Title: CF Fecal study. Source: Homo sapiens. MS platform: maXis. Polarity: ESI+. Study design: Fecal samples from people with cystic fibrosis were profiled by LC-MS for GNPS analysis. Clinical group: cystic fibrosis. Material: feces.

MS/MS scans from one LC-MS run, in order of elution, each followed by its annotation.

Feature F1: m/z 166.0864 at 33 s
91.054 18
93.068 15
103.054 393 C8H7+ (loss of CH5NO2)
104.057 51
105.071 13
119.072 19
120.081 999 C8H10N+ (loss of CH2O2)
121.084 114
131.050 39
149.060 25
166.086 114 precursor
Result: Composition C9H12NO2+; not identified further. Class: Carboxylic acids and derivatives. Confidence 1.00.

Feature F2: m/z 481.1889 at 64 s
197.023 30
243.085 53 C9H16NaO6+
261.094 410 C9H18NaO7+
262.102 140
421.165 33
481.188 999 precursor
Result: Likely formula C18H34O13 ([M+Na]+, ion C18H34NaO13+). Confidence 0.93.

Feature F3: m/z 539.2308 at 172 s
167.073 54 C7H8FN4+
221.099 81 C10H15F2O3+
285.137 57
359.161 102
419.204 93
479.211 108 C24H25F2N8O+ (loss of C2H4O2)
480.208 75 C25H26F2N6O2+•
521.222 89 C26H27F2N8O2+ (loss of H2O)
539.230 999 precursor
Result: Formula only (level 4): C26H28F2N8O3, [M+H]+.
